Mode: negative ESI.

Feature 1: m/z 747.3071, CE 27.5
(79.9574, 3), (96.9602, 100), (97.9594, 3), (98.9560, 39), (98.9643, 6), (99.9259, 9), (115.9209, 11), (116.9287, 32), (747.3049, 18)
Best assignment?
No confident match or formula.

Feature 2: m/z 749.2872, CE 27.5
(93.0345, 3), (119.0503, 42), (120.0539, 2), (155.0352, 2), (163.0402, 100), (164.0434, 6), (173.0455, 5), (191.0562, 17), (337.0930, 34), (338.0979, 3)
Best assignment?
Not annotated.

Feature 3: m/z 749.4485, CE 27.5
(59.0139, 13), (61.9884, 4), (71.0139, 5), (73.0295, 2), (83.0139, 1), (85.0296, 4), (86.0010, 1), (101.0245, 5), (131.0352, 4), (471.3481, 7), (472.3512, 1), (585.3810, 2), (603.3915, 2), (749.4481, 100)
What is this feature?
The ion is C41H65O12-. Class: Prenol lipids.
Assigned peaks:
- 59.0139 C2H3O2-
- 71.0139 C3H3O2-
- 73.0295 C3H5O2-
- 83.0139 C4H3O2-
- 85.0296 C4H5O2-
- 101.0245 C4H5O3-
- 131.0352 C5H7O4-
- 471.3481 C30H47O4-
- 585.3810 C35H53O7-
- 603.3915 C35H55O8-
- 749.4481 C41H65O12- precursor

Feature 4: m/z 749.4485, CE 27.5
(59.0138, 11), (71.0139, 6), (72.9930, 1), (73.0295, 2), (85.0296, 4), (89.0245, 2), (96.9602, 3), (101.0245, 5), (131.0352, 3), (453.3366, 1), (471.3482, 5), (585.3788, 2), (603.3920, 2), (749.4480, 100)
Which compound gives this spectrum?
The ion is C41H65O12-. Class: Prenol lipids.
Assigned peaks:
- 59.0138 C2H3O2-
- 71.0139 C3H3O2-
- 72.9930 C2HO3-
- 73.0295 C3H5O2-
- 85.0296 C4H5O2-
- 89.0245 C3H5O3-
- 101.0245 C4H5O3-
- 131.0352 C5H7O4-
- 471.3482 C30H47O4-
- 603.3920 C35H55O8-
- 749.4480 C41H65O12- precursor

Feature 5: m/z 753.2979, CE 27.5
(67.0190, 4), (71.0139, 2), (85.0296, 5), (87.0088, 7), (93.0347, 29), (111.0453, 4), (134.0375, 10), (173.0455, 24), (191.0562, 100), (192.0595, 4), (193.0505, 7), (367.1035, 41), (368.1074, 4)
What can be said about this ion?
Ion formula probably C36H49O17-.
Assigned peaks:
- 67.0190 C4H3O-
- 85.0296 C4H5O2-
- 87.0088 C3H3O3-
- 93.0347 C6H5O-
- 111.0453 C6H7O2-
- 134.0375 C8H6O2-•
- 173.0455 C7H9O5-
- 191.0562 C7H11O6-
- 193.0505 C10H9O4-
- 367.1035 C17H19O9-

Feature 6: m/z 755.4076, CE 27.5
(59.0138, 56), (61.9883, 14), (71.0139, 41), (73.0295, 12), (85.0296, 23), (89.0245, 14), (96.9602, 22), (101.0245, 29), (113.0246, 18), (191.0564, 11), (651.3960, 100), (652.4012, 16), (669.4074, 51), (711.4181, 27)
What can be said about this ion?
The ion is C35H63O17-.
Assigned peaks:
- 59.0138 C2H3O2-
- 71.0139 C3H3O2-
- 73.0295 C3H5O2-
- 85.0296 C4H5O2-
- 89.0245 C3H5O3-
- 101.0245 C4H5O3-
- 113.0246 C5H5O3-
- 191.0564 C7H11O6-
- 651.3960 C32H59O13-
- 669.4074 C32H61O14- (loss of C3H2O3)
- 711.4181 C34H63O15- (loss of CO2)

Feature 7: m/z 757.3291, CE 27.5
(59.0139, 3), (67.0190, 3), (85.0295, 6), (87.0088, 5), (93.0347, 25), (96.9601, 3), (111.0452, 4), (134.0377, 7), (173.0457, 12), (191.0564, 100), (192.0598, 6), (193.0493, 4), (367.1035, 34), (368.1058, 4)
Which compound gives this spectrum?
Level 4: C36H53O17-.
Assigned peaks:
- 85.0295 C4H5O2-
- 87.0088 C3H3O3-
- 93.0347 C6H5O-
- 111.0452 C6H7O2-
- 173.0457 C7H9O5-
- 191.0564 C7H11O6-
- 367.1035 C17H19O9-

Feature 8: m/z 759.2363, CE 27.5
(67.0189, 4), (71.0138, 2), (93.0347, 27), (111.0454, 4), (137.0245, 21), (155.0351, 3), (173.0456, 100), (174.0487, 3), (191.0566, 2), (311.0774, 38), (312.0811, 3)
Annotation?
The ion is best explained as C33H43O20-.
Assigned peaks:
- 93.0347 C6H5O-
- 111.0454 C6H7O2-
- 137.0245 C7H5O3-
- 173.0456 C7H9O5-
- 311.0774 C14H15O8-

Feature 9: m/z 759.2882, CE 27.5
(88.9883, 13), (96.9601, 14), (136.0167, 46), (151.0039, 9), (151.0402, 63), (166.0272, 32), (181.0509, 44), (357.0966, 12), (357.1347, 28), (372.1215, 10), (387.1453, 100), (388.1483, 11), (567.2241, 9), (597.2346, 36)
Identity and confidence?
C38H47O16-; most likely C38H48O16 as [M-H]-. No structure assigned. Class: Lignan glycosides.
Assigned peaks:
- 88.9883 C2HO4-
- 136.0167 C7H4O3-•
- 151.0402 C8H7O3-
- 166.0272 C8H6O4-•
- 181.0509 C9H9O4-
- 357.1347 C20H21O6-
- 372.1215 C20H20O7-•
- 387.1453 C21H23O7-
- 567.2241 C31H35O10-
- 597.2346 C32H37O11-

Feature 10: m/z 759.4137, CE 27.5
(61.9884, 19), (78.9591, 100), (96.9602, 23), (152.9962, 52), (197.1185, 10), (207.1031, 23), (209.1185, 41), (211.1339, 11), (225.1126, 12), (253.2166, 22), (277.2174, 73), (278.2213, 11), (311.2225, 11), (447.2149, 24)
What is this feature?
Not annotated.

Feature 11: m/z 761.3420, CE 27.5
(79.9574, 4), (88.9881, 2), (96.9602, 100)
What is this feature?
No annotation.

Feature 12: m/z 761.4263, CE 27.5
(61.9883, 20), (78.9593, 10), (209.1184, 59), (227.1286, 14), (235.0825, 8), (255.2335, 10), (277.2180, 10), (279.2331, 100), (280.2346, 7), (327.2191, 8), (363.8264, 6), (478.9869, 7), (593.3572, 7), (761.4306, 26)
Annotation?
Unknown.

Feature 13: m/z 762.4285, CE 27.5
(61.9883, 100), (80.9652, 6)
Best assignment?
Unassigned.

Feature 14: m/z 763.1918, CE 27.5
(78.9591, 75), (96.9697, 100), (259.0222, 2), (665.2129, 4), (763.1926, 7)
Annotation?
Unknown.

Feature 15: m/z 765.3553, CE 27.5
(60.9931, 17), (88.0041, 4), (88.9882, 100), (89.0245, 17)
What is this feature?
No annotation.

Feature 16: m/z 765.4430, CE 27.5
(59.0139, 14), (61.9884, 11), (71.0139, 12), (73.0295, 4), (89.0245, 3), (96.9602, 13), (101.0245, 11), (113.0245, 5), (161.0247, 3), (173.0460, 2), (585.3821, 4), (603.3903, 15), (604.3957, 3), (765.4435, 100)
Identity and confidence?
The ion is C41H65O13-. Class: Prenol lipids.
Assigned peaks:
- 59.0139 C2H3O2-
- 71.0139 C3H3O2-
- 73.0295 C3H5O2-
- 89.0245 C3H5O3-
- 101.0245 C4H5O3-
- 113.0245 C5H5O3-
- 161.0247 C9H5O3-
- 173.0460 C7H9O5-
- 585.3821 C35H53O7-
- 603.3903 C35H55O8-
- 765.4435 C41H65O13- precursor

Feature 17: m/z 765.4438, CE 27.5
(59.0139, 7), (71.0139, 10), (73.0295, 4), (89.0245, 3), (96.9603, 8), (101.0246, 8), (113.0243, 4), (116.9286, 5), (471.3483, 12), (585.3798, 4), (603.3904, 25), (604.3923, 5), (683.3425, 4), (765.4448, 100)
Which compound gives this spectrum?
The ion is C41H65O13-. Class: Prenol lipids.
Assigned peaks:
- 59.0139 C2H3O2-
- 71.0139 C3H3O2-
- 73.0295 C3H5O2-
- 89.0245 C3H5O3-
- 101.0246 C4H5O3-
- 113.0243 C5H5O3-
- 471.3483 C30H47O4-
- 585.3798 C35H53O7-
- 603.3904 C35H55O8-
- 765.4448 C41H65O13- precursor

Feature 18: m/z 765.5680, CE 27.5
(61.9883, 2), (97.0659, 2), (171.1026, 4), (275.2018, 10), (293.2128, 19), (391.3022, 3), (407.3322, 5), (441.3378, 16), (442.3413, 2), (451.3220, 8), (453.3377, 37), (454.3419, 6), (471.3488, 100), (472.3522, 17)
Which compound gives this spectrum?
No annotation.

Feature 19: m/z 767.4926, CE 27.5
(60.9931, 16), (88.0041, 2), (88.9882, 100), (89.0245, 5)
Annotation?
Unassigned.

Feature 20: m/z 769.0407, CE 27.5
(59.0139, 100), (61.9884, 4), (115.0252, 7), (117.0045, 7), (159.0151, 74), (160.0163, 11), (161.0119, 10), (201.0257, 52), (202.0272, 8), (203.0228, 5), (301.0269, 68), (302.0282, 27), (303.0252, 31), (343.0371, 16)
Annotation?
Unknown.

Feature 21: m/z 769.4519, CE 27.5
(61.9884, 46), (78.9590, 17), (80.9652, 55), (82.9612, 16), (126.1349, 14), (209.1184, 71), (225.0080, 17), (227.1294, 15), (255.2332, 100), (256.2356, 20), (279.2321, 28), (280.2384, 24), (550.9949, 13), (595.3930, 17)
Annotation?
Unassigned.

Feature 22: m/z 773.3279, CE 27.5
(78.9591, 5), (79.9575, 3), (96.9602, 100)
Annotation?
No confident match or formula.

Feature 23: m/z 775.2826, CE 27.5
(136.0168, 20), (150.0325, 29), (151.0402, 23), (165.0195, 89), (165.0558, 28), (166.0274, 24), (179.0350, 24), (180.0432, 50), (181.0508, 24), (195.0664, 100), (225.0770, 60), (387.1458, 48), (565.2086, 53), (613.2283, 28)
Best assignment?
C38H47O17-; most likely C38H48O17 as [M-H]-. No structure assigned. Class: Lignan glycosides.
Assigned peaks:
- 136.0168 C7H4O3-•
- 150.0325 C8H6O3-•
- 151.0402 C8H7O3-
- 165.0195 C8H5O4-
- 165.0558 C9H9O3-
- 166.0274 C8H6O4-•
- 179.0350 C9H7O4-
- 180.0432 C9H8O4-•
- 181.0508 C9H9O4-
- 195.0664 C10H11O4-
- 225.0770 C11H13O5-
- 387.1458 C21H23O7-
- 565.2086 C31H33O10-

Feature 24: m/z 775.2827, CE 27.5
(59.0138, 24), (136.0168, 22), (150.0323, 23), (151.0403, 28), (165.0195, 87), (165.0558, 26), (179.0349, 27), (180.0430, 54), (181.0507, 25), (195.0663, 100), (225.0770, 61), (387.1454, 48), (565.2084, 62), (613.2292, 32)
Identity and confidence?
C38H47O17-; most likely C38H48O17 as [M-H]-. No structure assigned. Class: Lignan glycosides.
Assigned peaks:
- 59.0138 C2H3O2-
- 136.0168 C7H4O3-•
- 150.0323 C8H6O3-•
- 151.0403 C8H7O3-
- 165.0195 C8H5O4-
- 165.0558 C9H9O3-
- 179.0349 C9H7O4-
- 180.0430 C9H8O4-•
- 181.0507 C9H9O4-
- 195.0663 C10H11O4-
- 225.0770 C11H13O5-
- 387.1454 C21H23O7-
- 565.2084 C31H33O10-
- 613.2292 C32H37O12-

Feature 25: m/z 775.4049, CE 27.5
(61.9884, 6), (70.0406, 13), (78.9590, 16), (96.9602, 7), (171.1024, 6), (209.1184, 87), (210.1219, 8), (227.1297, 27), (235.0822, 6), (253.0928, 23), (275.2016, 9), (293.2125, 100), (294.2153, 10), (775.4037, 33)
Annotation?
Unassigned.

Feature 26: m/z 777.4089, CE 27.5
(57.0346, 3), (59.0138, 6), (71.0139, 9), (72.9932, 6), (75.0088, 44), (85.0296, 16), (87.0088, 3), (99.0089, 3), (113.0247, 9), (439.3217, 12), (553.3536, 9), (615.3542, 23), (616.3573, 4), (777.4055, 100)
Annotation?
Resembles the [M-H]- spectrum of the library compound (CC1(C)CCC2(C(=O)OC3OC(CO)C(O)C(O)C3O)CCC3(C)C(=CCC4C5(C)CC(O)C(OC6OC(C(=O)O)C(O)C(O)C6O)C(C)(C=O)C5CCC43C)C2C1, m/z 823.4122); the precursor differs by -CH2O2. So [M-H]- of C41H62O14. Treat the relationship as a lead only.
Assigned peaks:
- 59.0138 C2H3O2-
- 71.0139 C3H3O2-
- 72.9932 C2HO3-
- 75.0088 C2H3O3-
- 85.0296 C4H5O2-
- 87.0088 C3H3O3-
- 99.0089 C4H3O3-
- 113.0247 C5H5O3-
- 439.3217 C29H43O3-
- 553.3536 C34H49O6-
- 615.3542 C35H51O9-
- 777.4055 C41H61O14- precursor

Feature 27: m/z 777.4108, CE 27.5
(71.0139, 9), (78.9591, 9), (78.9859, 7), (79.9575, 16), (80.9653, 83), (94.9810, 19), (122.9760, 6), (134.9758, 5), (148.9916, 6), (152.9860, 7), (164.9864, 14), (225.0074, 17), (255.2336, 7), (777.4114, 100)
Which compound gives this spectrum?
No confident match or formula.

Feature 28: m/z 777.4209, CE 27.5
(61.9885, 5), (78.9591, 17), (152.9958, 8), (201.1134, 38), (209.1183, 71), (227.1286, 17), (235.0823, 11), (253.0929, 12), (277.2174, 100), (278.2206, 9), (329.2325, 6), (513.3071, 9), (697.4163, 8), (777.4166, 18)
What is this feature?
Unassigned.

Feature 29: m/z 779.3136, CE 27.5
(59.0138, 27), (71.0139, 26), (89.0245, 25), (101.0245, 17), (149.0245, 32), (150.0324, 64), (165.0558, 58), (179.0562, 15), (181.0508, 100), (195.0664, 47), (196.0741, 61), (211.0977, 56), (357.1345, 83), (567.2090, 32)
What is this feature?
The ion is C38H51O17-.
Assigned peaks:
- 59.0138 C2H3O2-
- 71.0139 C3H3O2-
- 89.0245 C3H5O3-
- 101.0245 C4H5O3-
- 149.0245 C8H5O3-
- 150.0324 C8H6O3-•
- 165.0558 C9H9O3-
- 179.0562 C6H11O6-
- 181.0508 C9H9O4-
- 195.0664 C10H11O4-
- 196.0741 C10H12O4-•
- 211.0977 C11H15O4-
- 357.1345 C20H21O6-
- 567.2090 C27H35O13-

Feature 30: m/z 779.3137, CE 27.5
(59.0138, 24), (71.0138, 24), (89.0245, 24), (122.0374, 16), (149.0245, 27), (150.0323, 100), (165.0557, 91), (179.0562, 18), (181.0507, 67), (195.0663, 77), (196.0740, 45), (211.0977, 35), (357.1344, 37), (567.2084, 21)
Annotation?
The ion is C38H51O17-.
Assigned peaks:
- 59.0138 C2H3O2-
- 71.0138 C3H3O2-
- 89.0245 C3H5O3-
- 122.0374 C7H6O2-•
- 149.0245 C8H5O3-
- 150.0323 C8H6O3-•
- 165.0557 C9H9O3-
- 179.0562 C6H11O6-
- 181.0507 C9H9O4-
- 195.0663 C10H11O4-
- 196.0740 C10H12O4-•
- 211.0977 C11H15O4-
- 357.1344 C20H21O6-
- 567.2084 C27H35O13-

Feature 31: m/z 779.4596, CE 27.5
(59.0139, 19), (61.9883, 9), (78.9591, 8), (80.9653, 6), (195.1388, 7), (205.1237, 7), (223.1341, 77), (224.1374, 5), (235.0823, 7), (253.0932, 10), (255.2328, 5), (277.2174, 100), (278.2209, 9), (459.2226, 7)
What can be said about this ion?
No confident match or formula.

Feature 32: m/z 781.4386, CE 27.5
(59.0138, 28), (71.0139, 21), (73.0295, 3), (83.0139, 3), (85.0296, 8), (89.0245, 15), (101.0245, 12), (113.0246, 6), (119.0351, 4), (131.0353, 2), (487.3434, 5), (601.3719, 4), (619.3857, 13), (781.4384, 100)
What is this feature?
C41H65O14-; most likely C41H66O14 as [M-H]-. No structure assigned.
Assigned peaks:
- 59.0138 C2H3O2-
- 71.0139 C3H3O2-
- 73.0295 C3H5O2-
- 83.0139 C4H3O2-
- 85.0296 C4H5O2-
- 89.0245 C3H5O3-
- 101.0245 C4H5O3-
- 113.0246 C5H5O3-
- 119.0351 C4H7O4-
- 131.0353 C5H7O4-
- 487.3434 C30H47O5-
- 619.3857 C35H55O9-
- 781.4384 C41H65O14- precursor

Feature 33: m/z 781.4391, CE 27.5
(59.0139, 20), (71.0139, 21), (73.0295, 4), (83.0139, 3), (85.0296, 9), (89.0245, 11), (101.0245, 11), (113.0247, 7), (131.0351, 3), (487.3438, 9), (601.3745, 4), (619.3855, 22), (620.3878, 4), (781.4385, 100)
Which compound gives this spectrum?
C41H65O14-; most likely C41H66O14 as [M-H]-. No structure assigned.
Assigned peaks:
- 59.0139 C2H3O2-
- 71.0139 C3H3O2-
- 73.0295 C3H5O2-
- 83.0139 C4H3O2-
- 85.0296 C4H5O2-
- 89.0245 C3H5O3-
- 101.0245 C4H5O3-
- 113.0247 C5H5O3-
- 131.0351 C5H7O4-
- 487.3438 C30H47O5-
- 601.3745 C35H53O8-
- 619.3855 C35H55O9-
- 781.4385 C41H65O14- precursor

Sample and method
Study organism: Ilex latifolia
Mass spectrometer: Q Exactive
Study: Reference metabolome of Ilex latifolia, several tissues, redundant spectra removed
